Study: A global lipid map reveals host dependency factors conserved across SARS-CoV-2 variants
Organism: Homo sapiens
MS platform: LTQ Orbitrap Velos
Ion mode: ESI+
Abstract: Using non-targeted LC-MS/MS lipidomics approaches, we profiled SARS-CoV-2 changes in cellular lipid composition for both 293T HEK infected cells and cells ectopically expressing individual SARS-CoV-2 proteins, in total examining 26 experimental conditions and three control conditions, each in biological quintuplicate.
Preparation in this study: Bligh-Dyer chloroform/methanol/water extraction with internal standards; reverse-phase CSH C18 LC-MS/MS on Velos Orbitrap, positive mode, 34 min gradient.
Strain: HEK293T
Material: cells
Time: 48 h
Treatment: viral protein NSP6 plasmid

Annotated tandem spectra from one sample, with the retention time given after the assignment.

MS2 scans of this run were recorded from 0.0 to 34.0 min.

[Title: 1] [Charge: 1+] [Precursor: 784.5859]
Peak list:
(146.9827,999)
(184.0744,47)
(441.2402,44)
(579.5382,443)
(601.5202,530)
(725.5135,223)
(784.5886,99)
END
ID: Ion formula probably C42H84NNaO8P+. Likely class: Glycerophospholipids. Confidence 0.63. RT = 22.1 min.
Peak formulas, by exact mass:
m/z 784.5886 C42H84NNaO8P+ (precursor)
m/z 725.5135 C39H75NaO8P+ loss of C3H9N
m/z 579.5382 C37H71O4+
m/z 441.2402 C21H39NaO6P+
m/z 146.9827 C2H5NaO4P+

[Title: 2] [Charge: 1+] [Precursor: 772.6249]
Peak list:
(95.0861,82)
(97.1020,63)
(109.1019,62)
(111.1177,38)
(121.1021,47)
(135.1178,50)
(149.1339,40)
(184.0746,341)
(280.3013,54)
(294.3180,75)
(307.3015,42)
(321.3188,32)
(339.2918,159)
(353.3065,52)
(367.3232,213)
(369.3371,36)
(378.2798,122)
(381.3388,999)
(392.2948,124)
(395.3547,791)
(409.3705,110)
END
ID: C44H87NO7P+; most likely C44H86NO7P as [M+H]+. No structure assigned. Confidence 1.00. RT = 24.6 min.
Peak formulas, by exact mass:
m/z 409.3705 C26H49O3+
m/z 395.3547 C25H47O3+
m/z 392.2948 C20H43NO4P+
m/z 381.3388 C24H45O3+
m/z 367.3232 C23H43O3+
m/z 353.3065 C22H41O3+
m/z 339.2918 C21H39O3+
m/z 307.3015 C21H39O+
m/z 294.3180 C20H40N+
m/z 280.3013 C19H38N+
m/z 184.0746 C5H15NO4P+
m/z 149.1339 C11H17+
m/z 135.1178 C10H15+
m/z 121.1021 C9H13+
m/z 109.1019 C8H13+
m/z 97.1020 C7H13+
m/z 95.0861 C7H11+

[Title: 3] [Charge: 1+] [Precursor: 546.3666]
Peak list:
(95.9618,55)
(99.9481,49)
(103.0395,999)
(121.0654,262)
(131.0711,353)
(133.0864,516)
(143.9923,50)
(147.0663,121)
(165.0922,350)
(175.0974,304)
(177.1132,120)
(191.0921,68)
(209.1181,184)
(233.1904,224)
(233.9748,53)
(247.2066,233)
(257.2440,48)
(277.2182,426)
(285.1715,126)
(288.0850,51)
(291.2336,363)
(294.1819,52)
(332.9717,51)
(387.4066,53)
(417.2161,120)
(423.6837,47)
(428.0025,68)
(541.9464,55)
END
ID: C28H52NO9+; most likely C28H48O9 as [M+NH4]+. No structure assigned. Likely class: Benzene and substituted derivatives. Confidence 0.94. RT = 4.1 min.
Ranked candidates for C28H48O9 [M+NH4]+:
CC(C)(C)CC(C)(C)c1ccc(OCCOCCOCCOCCOCCOCCOCC(=O)O)cc1 (in silico) (0.17)
CCCCCCCCc1ccc(OCCOCCOCCOCCOCCOCCOCC(=O)O)cc1 (0.06)
none of these (0.77)
Peak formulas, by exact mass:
m/z 291.2336 C19H31O2+
m/z 285.1715 C15H25O5+
m/z 277.2182 C18H29O2+
m/z 247.2066 C17H27O+
m/z 233.1904 C16H25O+
m/z 209.1181 C12H17O3+
m/z 191.0921 C8H15O5+
m/z 177.1132 C8H17O4+
m/z 175.0974 C8H15O4+
m/z 165.0922 C10H13O2+
m/z 147.0663 C6H11O4+
m/z 133.0864 C6H13O3+
m/z 131.0711 C6H11O3+
m/z 121.0654 C8H9O+
m/z 103.0395 C4H7O3+

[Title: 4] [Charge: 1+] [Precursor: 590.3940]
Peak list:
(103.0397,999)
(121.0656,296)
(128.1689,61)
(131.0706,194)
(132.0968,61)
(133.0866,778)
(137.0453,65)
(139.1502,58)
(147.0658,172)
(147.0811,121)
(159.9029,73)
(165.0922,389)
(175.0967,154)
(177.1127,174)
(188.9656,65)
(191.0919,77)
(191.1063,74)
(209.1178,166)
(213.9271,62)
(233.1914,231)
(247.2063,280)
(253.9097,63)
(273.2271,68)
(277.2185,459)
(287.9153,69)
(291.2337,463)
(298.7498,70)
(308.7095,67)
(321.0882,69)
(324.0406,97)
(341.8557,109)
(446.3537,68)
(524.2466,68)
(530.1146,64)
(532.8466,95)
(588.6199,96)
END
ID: C30H56NO10+; most likely C30H52O10 as [M+NH4]+. No structure assigned. Likely class: Benzene and substituted derivatives. Confidence 0.90. RT = 4.2 min.
Ranked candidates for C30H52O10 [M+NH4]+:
CC(C)(C)CC(C)(C)c1ccc(OCCOCCOCCOCCOCCOCCOCCOCC(=O)O)cc1 (in silico) (0.20)
CCCCCCCCc1ccc(OCCOCCOCCOCCOCCOCCOCCOCC(=O)O)cc1 (0.08)
none of these (0.72)
Peak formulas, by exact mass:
m/z 291.2337 C19H31O2+
m/z 277.2185 C18H29O2+
m/z 247.2063 C17H27O+
m/z 233.1914 C16H25O+
m/z 209.1178 C12H17O3+
m/z 191.0919 C8H15O5+
m/z 177.1127 C8H17O4+
m/z 175.0967 C8H15O4+
m/z 165.0922 C10H13O2+
m/z 147.0811 C10H11O+
m/z 147.0658 C6H11O4+
m/z 137.0453 C4H9O5+
m/z 133.0866 C6H13O3+
m/z 131.0706 C6H11O3+
m/z 121.0656 C8H9O+
m/z 103.0397 C4H7O3+

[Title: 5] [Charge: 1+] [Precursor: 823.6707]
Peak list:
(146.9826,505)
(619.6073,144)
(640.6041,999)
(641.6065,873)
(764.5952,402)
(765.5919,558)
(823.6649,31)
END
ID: C46H93N2NaO6P+; most likely C46H93N2O6P as [M+Na]+. No structure assigned. Likely class: Sphingolipids. Confidence 0.97. RT = 24.0 min.
Peak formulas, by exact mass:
m/z 823.6649 C46H93N2NaO6P+ (precursor)
m/z 765.5919 C42H83N2NaO6P+ loss of C4H10
m/z 764.5952 C43H84NNaO6P+ loss of C3H9N
m/z 146.9826 C2H5NaO4P+

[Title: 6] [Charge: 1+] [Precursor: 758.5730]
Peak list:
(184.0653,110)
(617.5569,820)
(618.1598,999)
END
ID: Fragments are those of a phosphatidylethanolamine. Mass fits PE 37:2, C42H80NO8P, as [M+H]+. RT = 21.9 min
